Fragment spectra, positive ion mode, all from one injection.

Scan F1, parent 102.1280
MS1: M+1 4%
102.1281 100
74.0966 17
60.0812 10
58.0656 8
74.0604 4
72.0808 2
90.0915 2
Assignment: Ion formula C6H16N+; adduct and structure open. Likely class: Organonitrogen compounds. Estimated probability 1.00. Elutes at 875 s. CE 30.
Fragment ions: m/z 58.0656 C3H8N+ (loss of C3H8) | m/z 60.0812 C3H10N+ (loss of C3H6) | m/z 72.0808 C4H10N+ (loss of C2H6) | m/z 74.0966 C4H12N+ (loss of C2H4) | m/z 102.1281 C6H16N+ (precursor)

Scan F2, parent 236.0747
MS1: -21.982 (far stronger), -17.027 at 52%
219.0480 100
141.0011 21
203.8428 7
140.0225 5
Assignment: Ion formula C12H14NO2S+; adduct and structure open. Estimated probability 0.95. Elutes at 875 s. CE 30.
Fragment ions: m/z 141.0011 C6H5O2S+ (loss of C6H9N) | m/z 219.0480 C12H11O2S+ (loss of NH3)

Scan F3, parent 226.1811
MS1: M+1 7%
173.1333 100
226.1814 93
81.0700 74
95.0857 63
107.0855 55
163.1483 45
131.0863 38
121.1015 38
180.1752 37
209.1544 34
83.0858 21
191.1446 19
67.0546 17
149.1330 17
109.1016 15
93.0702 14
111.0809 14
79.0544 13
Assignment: Ion formula C13H24NO2+; adduct and structure open. Estimated probability 1.00. Elutes at 884 s. CE 30.
Fragment ions: m/z 67.0546 C5H7+ | m/z 79.0544 C6H7+ | m/z 81.0700 C6H9+ | m/z 83.0858 C6H11+ | m/z 93.0702 C7H9+ | m/z 95.0857 C7H11+ | m/z 107.0855 C8H11+ | m/z 109.1016 C8H13+ | m/z 111.0809 C7H11O+ | m/z 121.1015 C9H13+ | m/z 131.0863 C10H11+ (loss of C3H13NO2) | m/z 149.1330 C11H17+ (loss of C2H7NO2) | m/z 163.1483 C12H19+ (loss of CH5NO2) | m/z 173.1333 C13H17+ (loss of 2 H2O + NH3) | m/z 180.1752 C12H22N+ (loss of CH2O2) | m/z 209.1544 C13H21O2+ (loss of NH3) | m/z 226.1814 C13H24NO2+ (precursor)

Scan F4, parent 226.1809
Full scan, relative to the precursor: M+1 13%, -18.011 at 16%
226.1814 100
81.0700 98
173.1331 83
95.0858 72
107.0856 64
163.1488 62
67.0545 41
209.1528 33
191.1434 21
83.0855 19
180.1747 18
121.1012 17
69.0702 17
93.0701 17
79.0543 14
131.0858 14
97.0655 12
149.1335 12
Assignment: Ion formula C13H24NO2+; adduct and structure open. Estimated probability 0.99. Elutes at 877 s. CE 30.
Fragment ions: m/z 67.0545 C5H7+ | m/z 69.0702 C5H9+ | m/z 79.0543 C6H7+ | m/z 81.0700 C6H9+ | m/z 83.0855 C6H11+ | m/z 93.0701 C7H9+ | m/z 95.0858 C7H11+ | m/z 97.0655 C6H9O+ | m/z 107.0856 C8H11+ | m/z 121.1012 C9H13+ | m/z 131.0858 C10H11+ (loss of C3H13NO2) | m/z 149.1335 C11H17+ (loss of C2H7NO2) | m/z 163.1488 C12H19+ (loss of CH5NO2) | m/z 173.1331 C13H17+ (loss of 2 H2O + NH3) | m/z 180.1747 C12H22N+ (loss of CH2O2) | m/z 191.1434 C13H19O+ (loss of H2O + NH3) | m/z 226.1814 C13H24NO2+ (precursor)

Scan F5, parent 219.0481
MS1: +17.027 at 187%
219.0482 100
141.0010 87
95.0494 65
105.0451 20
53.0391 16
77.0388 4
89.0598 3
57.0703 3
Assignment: C12H11O2S+; most likely C12H10O2S as [M+H]+. No structure assigned. Estimated probability 1.00. Elutes at 889 s. CE 30.
Candidates for C12H10O2S [M+H]+, with the chance of each: Diphenylsulfone, O=S(=O)(c1ccccc1)c1ccccc1 0.47 | none of these 0.53
Fragment ions: m/z 53.0391 C4H5+ | m/z 77.0388 C6H5+ | m/z 95.0494 C6H7O+ | m/z 141.0010 C6H5O2S+ (loss of C6H6) | m/z 219.0482 C12H11O2S+ (precursor)

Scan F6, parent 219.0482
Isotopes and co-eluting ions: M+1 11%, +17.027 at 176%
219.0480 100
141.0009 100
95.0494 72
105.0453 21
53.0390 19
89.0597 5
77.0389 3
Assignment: Ion formula C12H11O2S+; adduct and structure open. Estimated probability 1.00. Elutes at 883 s. CE 30.
Fragment ions: m/z 53.0390 C4H5+ | m/z 95.0494 C6H7O+ | m/z 141.0009 C6H5O2S+ (loss of C6H6) | m/z 219.0480 C12H11O2S+ (precursor)

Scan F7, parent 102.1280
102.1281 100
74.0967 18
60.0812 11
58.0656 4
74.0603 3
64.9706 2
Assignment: Ion formula C6H16N+; adduct and structure open. Estimated probability 1.00. Elutes at 884 s. CE 30.
Fragment ions: m/z 58.0656 C3H8N+ (loss of C3H8) | m/z 60.0812 C3H10N+ (loss of C3H6) | m/z 74.0967 C4H12N+ (loss of C2H4) | m/z 102.1281 C6H16N+ (precursor)

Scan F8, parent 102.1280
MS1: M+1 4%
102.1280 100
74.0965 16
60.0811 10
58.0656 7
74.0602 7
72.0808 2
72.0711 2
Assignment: Ion formula C6H16N+; adduct and structure open. Likely class: Organonitrogen compounds. Estimated probability 1.00. Elutes at 881 s. CE 30.
Fragment ions: m/z 58.0656 C3H8N+ (loss of C3H8) | m/z 60.0811 C3H10N+ (loss of C3H6) | m/z 72.0808 C4H10N+ (loss of C2H6) | m/z 74.0965 C4H12N+ (loss of C2H4) | m/z 102.1280 C6H16N+ (precursor)

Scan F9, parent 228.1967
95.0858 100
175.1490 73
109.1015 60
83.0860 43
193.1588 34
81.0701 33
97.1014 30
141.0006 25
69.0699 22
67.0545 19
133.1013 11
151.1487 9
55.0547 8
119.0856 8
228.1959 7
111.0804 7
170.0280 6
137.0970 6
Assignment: Ion formula C13H26NO2+; adduct and structure open. Estimated probability 1.00. Elutes at 877 s. CE 30.
Fragment ions: m/z 55.0547 C4H7+ | m/z 67.0545 C5H7+ | m/z 69.0699 C5H9+ | m/z 81.0701 C6H9+ | m/z 83.0860 C6H11+ | m/z 95.0858 C7H11+ | m/z 97.1014 C7H13+ | m/z 109.1015 C8H13+ | m/z 111.0804 C7H11O+ | m/z 119.0856 C9H11+ | m/z 133.1013 C10H13+ (loss of C3H13NO2) | m/z 151.1487 C11H19+ (loss of C2H7NO2) | m/z 175.1490 C13H19+ (loss of 2 H2O + NH3) | m/z 193.1588 C13H21O+ (loss of H2O + NH3) | m/z 228.1959 C13H26NO2+ (precursor)

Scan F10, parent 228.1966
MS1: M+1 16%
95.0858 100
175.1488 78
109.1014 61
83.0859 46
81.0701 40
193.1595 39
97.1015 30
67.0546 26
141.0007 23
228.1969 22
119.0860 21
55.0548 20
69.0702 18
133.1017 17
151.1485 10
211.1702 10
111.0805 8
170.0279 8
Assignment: Ion formula C13H26NO2+; adduct and structure open. Estimated probability 1.00. Elutes at 890 s. CE 30.
Fragment ions: m/z 55.0548 C4H7+ | m/z 67.0546 C5H7+ | m/z 69.0702 C5H9+ | m/z 81.0701 C6H9+ | m/z 83.0859 C6H11+ | m/z 95.0858 C7H11+ | m/z 97.1015 C7H13+ | m/z 109.1014 C8H13+ | m/z 111.0805 C7H11O+ | m/z 119.0860 C9H11+ | m/z 133.1017 C10H13+ (loss of C3H13NO2) | m/z 151.1485 C11H19+ (loss of C2H7NO2) | m/z 175.1488 C13H19+ (loss of 2 H2O + NH3) | m/z 193.1595 C13H21O+ (loss of H2O + NH3) | m/z 211.1702 C13H23O2+ (loss of NH3) | m/z 228.1969 C13H26NO2+ (precursor)

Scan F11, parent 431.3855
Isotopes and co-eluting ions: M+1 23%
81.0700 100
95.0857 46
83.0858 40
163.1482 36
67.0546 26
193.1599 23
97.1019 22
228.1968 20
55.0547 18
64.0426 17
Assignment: The ion is best explained as C24H51N2O4+. Elutes at 876 s. CE 30.
Fragment ions: m/z 55.0547 C4H7+ | m/z 67.0546 C5H7+ | m/z 81.0700 C6H9+ | m/z 83.0858 C6H11+ | m/z 95.0857 C7H11+ | m/z 97.1019 C7H13+ | m/z 163.1482 C12H19+ | m/z 193.1599 C13H21O+ | m/z 228.1968 C13H26NO2+

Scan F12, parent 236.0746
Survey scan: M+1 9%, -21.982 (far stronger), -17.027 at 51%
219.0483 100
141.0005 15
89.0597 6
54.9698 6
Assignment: Ion formula C12H14NO2S+; adduct and structure open. Estimated probability 0.92. Elutes at 884 s. CE 30.
Fragment ions: m/z 141.0005 C6H5O2S+ (loss of C6H9N) | m/z 219.0483 C12H11O2S+ (loss of NH3)

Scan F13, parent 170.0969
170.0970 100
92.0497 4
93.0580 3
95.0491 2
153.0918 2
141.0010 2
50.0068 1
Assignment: Ion formula C12H12N+; adduct and structure open. Estimated probability 0.98. Elutes at 874 s. CE 30.
Fragment ions: m/z 92.0497 C6H6N+ (loss of C6H6) | m/z 93.0580 C6H7N+• | m/z 170.0970 C12H12N+ (precursor)

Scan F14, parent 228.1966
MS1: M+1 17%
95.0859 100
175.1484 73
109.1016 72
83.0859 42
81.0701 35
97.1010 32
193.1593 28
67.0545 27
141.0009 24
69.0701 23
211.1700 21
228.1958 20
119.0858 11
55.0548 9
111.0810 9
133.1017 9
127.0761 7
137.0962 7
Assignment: Ion formula C13H26NO2+; adduct and structure open. Estimated probability 1.00. Elutes at 887 s. CE 30.
Fragment ions: m/z 55.0548 C4H7+ | m/z 67.0545 C5H7+ | m/z 69.0701 C5H9+ | m/z 81.0701 C6H9+ | m/z 83.0859 C6H11+ | m/z 95.0859 C7H11+ | m/z 97.1010 C7H13+ | m/z 109.1016 C8H13+ | m/z 111.0810 C7H11O+ | m/z 119.0858 C9H11+ | m/z 127.0761 C7H11O2+ | m/z 133.1017 C10H13+ (loss of C3H13NO2) | m/z 175.1484 C13H19+ (loss of 2 H2O + NH3) | m/z 193.1593 C13H21O+ (loss of H2O + NH3) | m/z 211.1700 C13H23O2+ (loss of NH3) | m/z 228.1958 C13H26NO2+ (precursor)

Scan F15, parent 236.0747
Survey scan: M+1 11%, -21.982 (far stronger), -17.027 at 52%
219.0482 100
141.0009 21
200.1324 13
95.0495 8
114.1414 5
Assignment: C12H10O2S, seen as [M+NH4]+; assigned to Diphenylsulfone, O=S(=O)(c1ccccc1)c1ccccc1. Estimated probability 0.95. Elutes at 881 s. CE 30.
Candidates for C12H10O2S [M+NH4]+, with the chance of each: Diphenylsulfone, O=S(=O)(c1ccccc1)c1ccccc1 0.95 | none of these 0.05
Fragment ions: m/z 95.0495 C6H7O+ | m/z 141.0009 C6H5O2S+ (loss of C6H9N) | m/z 219.0482 C12H11O2S+ (loss of NH3)

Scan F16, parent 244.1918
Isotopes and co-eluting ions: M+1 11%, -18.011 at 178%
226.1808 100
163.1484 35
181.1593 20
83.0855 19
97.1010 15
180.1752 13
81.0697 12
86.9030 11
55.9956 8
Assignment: Ion formula C13H26NO3+; adduct and structure open. Estimated probability 1.00. Elutes at 888 s. CE 30.
Fragment ions: m/z 81.0697 C6H9+ | m/z 83.0855 C6H11+ | m/z 97.1010 C7H13+ | m/z 163.1484 C12H19+ (loss of CH7NO3) | m/z 180.1752 C12H22N+ (loss of CH2O2 + H2O) | m/z 181.1593 C12H21O+ (loss of CH5NO2) | m/z 226.1808 C13H24NO2+ (loss of H2O)

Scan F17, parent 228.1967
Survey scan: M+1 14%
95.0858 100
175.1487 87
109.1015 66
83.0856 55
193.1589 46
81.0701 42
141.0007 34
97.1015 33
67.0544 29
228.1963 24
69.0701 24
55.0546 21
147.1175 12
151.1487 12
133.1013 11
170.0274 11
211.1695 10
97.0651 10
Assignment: Ion formula C13H26NO2+; adduct and structure open. Estimated probability 1.00. Elutes at 880 s. CE 30.
Fragment ions: m/z 55.0546 C4H7+ | m/z 67.0544 C5H7+ | m/z 69.0701 C5H9+ | m/z 81.0701 C6H9+ | m/z 83.0856 C6H11+ | m/z 95.0858 C7H11+ | m/z 97.0651 C6H9O+ | m/z 97.1015 C7H13+ | m/z 109.1015 C8H13+ | m/z 133.1013 C10H13+ (loss of C3H13NO2) | m/z 147.1175 C11H15+ (loss of C2H11NO2) | m/z 151.1487 C11H19+ (loss of C2H7NO2) | m/z 175.1487 C13H19+ (loss of 2 H2O + NH3) | m/z 193.1589 C13H21O+ (loss of H2O + NH3) | m/z 211.1695 C13H23O2+ (loss of NH3) | m/z 228.1963 C13H26NO2+ (precursor)

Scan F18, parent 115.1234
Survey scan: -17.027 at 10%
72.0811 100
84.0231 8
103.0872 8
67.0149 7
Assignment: Ion formula C6H15N2+; adduct and structure open. Estimated probability 0.99. Elutes at 875 s. CE 30.
Fragment ions: m/z 72.0811 C4H10N+ (loss of C2H5N)

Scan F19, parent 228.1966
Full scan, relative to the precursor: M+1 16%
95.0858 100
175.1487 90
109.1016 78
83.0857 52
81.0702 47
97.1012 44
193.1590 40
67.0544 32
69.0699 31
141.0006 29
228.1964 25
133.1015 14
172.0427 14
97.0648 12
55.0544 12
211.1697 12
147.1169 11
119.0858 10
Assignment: Ion formula C13H26NO2+; adduct and structure open. Likely class: Fatty Acyls. Estimated probability 1.00. Elutes at 883 s. CE 30.
Fragment ions: m/z 55.0544 C4H7+ | m/z 67.0544 C5H7+ | m/z 69.0699 C5H9+ | m/z 81.0702 C6H9+ | m/z 83.0857 C6H11+ | m/z 95.0858 C7H11+ | m/z 97.0648 C6H9O+ | m/z 97.1012 C7H13+ | m/z 109.1016 C8H13+ | m/z 119.0858 C9H11+ | m/z 133.1015 C10H13+ (loss of C3H13NO2) | m/z 147.1169 C11H15+ (loss of C2H11NO2) | m/z 175.1487 C13H19+ (loss of 2 H2O + NH3) | m/z 193.1590 C13H21O+ (loss of H2O + NH3) | m/z 211.1697 C13H23O2+ (loss of NH3) | m/z 228.1964 C13H26NO2+ (precursor)

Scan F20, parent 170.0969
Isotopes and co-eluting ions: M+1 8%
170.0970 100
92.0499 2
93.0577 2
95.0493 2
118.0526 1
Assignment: Ion formula C12H12N+; adduct and structure open. Estimated probability 1.00. Elutes at 878 s. CE 30.
Fragment ions: m/z 92.0499 C6H6N+ (loss of C6H6) | m/z 93.0577 C6H7N+• | m/z 170.0970 C12H12N+ (precursor)

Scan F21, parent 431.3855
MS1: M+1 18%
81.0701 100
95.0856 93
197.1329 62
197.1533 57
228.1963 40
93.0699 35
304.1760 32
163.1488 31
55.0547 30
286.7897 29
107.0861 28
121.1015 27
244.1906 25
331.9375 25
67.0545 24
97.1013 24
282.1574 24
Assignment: Precursor ion composition C24H51N2O4+; no structure assigned. Elutes at 889 s. CE 30.
Fragment ions: m/z 55.0547 C4H7+ | m/z 67.0545 C5H7+ | m/z 81.0701 C6H9+ | m/z 93.0699 C7H9+ | m/z 95.0856 C7H11+ | m/z 97.1013 C7H13+ | m/z 107.0861 C8H11+ | m/z 121.1015 C9H13+ | m/z 163.1488 C12H19+ | m/z 197.1329 C15H17+ | m/z 197.1533 C12H21O2+ | m/z 228.1963 C13H26NO2+ | m/z 244.1906 C13H26NO3+

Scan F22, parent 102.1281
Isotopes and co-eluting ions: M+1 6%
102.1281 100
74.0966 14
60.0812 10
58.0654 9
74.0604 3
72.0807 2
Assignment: Ion formula C6H16N+; adduct and structure open. Likely class: Organonitrogen compounds. Estimated probability 1.00. Elutes at 878 s. CE 30.
Fragment ions: m/z 58.0654 C3H8N+ (loss of C3H8) | m/z 60.0812 C3H10N+ (loss of C3H6) | m/z 72.0807 C4H10N+ (loss of C2H6) | m/z 74.0966 C4H12N+ (loss of C2H4) | m/z 102.1281 C6H16N+ (precursor)

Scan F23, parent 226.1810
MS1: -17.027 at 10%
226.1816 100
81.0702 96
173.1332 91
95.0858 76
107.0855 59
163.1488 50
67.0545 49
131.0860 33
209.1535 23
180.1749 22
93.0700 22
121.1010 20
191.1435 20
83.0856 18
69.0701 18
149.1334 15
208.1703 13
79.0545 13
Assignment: Ion formula C13H24NO2+; adduct and structure open. Estimated probability 1.00. Elutes at 881 s. CE 30.
Fragment ions: m/z 67.0545 C5H7+ | m/z 69.0701 C5H9+ | m/z 79.0545 C6H7+ | m/z 81.0702 C6H9+ | m/z 83.0856 C6H11+ | m/z 93.0700 C7H9+ | m/z 95.0858 C7H11+ | m/z 107.0855 C8H11+ | m/z 121.1010 C9H13+ | m/z 131.0860 C10H11+ (loss of C3H13NO2) | m/z 149.1334 C11H17+ (loss of C2H7NO2) | m/z 163.1488 C12H19+ (loss of CH5NO2) | m/z 173.1332 C13H17+ (loss of 2 H2O + NH3) | m/z 180.1749 C12H22N+ (loss of CH2O2) | m/z 191.1435 C13H19O+ (loss of H2O + NH3) | m/z 208.1703 C13H22NO+ (loss of H2O) | m/z 209.1535 C13H21O2+ (loss of NH3) | m/z 226.1816 C13H24NO2+ (precursor)

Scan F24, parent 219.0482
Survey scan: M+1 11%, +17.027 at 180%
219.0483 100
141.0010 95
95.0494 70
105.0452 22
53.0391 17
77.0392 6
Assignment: C12H11O2S+; most likely C12H10O2S as [M+H]+. No structure assigned. Likely class: Benzene and substituted derivatives. Estimated probability 1.00. Elutes at 876 s. CE 30.
Candidates for C12H10O2S [M+H]+, with the chance of each: Diphenylsulfone, O=S(=O)(c1ccccc1)c1ccccc1 0.47 | none of these 0.53
Fragment ions: m/z 53.0391 C4H5+ | m/z 77.0392 C6H5+ | m/z 95.0494 C6H7O+ | m/z 141.0010 C6H5O2S+ (loss of C6H6) | m/z 219.0483 C12H11O2S+ (precursor)

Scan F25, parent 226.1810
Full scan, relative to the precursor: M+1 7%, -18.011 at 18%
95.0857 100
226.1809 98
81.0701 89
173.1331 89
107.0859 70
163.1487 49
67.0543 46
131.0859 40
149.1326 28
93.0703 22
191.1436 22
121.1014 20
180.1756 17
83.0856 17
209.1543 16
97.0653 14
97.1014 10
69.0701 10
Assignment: Ion formula C13H24NO2+; adduct and structure open. Estimated probability 0.98. Elutes at 887 s. CE 30.
Fragment ions: m/z 67.0543 C5H7+ | m/z 69.0701 C5H9+ | m/z 81.0701 C6H9+ | m/z 83.0856 C6H11+ | m/z 93.0703 C7H9+ | m/z 95.0857 C7H11+ | m/z 97.0653 C6H9O+ | m/z 97.1014 C7H13+ | m/z 107.0859 C8H11+ | m/z 121.1014 C9H13+ | m/z 131.0859 C10H11+ (loss of C3H13NO2) | m/z 149.1326 C11H17+ (loss of C2H7NO2) | m/z 163.1487 C12H19+ (loss of CH5NO2) | m/z 173.1331 C13H17+ (loss of 2 H2O + NH3) | m/z 180.1756 C12H22N+ (loss of CH2O2) | m/z 191.1436 C13H19O+ (loss of H2O + NH3) | m/z 209.1543 C13H21O2+ (loss of NH3) | m/z 226.1809 C13H24NO2+ (precursor)

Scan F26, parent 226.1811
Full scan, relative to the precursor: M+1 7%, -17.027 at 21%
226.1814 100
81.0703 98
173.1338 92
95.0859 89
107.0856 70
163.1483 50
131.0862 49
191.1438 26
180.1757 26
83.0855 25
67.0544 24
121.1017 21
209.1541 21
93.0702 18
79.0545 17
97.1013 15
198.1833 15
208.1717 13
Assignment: Ion formula C13H24NO2+; adduct and structure open. Estimated probability 1.00. Elutes at 874 s. CE 30.
Fragment ions: m/z 67.0544 C5H7+ | m/z 79.0545 C6H7+ | m/z 81.0703 C6H9+ | m/z 83.0855 C6H11+ | m/z 93.0702 C7H9+ | m/z 95.0859 C7H11+ | m/z 97.1013 C7H13+ | m/z 107.0856 C8H11+ | m/z 121.1017 C9H13+ | m/z 131.0862 C10H11+ (loss of C3H13NO2) | m/z 163.1483 C12H19+ (loss of CH5NO2) | m/z 173.1338 C13H17+ (loss of 2 H2O + NH3) | m/z 180.1757 C12H22N+ (loss of CH2O2) | m/z 191.1438 C13H19O+ (loss of H2O + NH3) | m/z 209.1541 C13H21O2+ (loss of NH3) | m/z 226.1814 C13H24NO2+ (precursor)

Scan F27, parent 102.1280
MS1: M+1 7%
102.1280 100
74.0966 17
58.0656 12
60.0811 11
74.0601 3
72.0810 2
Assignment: Ion formula C6H16N+; adduct and structure open. Estimated probability 1.00. Elutes at 888 s. CE 30.
Fragment ions: m/z 58.0656 C3H8N+ (loss of C3H8) | m/z 60.0811 C3H10N+ (loss of C3H6) | m/z 72.0810 C4H10N+ (loss of C2H6) | m/z 74.0966 C4H12N+ (loss of C2H4) | m/z 102.1280 C6H16N+ (precursor)

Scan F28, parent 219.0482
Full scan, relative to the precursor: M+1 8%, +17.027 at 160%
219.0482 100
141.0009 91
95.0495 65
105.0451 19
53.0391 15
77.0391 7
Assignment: Ion formula C12H11O2S+; adduct and structure open. Likely class: Benzene and substituted derivatives. Estimated probability 1.00. Elutes at 879 s. CE 30.
Fragment ions: m/z 53.0391 C4H5+ | m/z 77.0391 C6H5+ | m/z 95.0495 C6H7O+ | m/z 141.0009 C6H5O2S+ (loss of C6H6) | m/z 219.0482 C12H11O2S+ (precursor)

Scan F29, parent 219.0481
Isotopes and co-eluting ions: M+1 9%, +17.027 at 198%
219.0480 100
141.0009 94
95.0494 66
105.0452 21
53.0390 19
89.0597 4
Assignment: Ion formula C12H11O2S+; adduct and structure open. Estimated probability 1.00. Elutes at 886 s. CE 30.
Fragment ions: m/z 53.0390 C4H5+ | m/z 95.0494 C6H7O+ | m/z 141.0009 C6H5O2S+ (loss of C6H6) | m/z 219.0480 C12H11O2S+ (precursor)

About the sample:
Source: Homo sapiens
MS platform: Thermo Q Exactive Plus Orbitrap
Material: jejunum lumen supernatant
Method: HILIC, positive mode
Time: time point 13
This injection: factor: Time point 13
Data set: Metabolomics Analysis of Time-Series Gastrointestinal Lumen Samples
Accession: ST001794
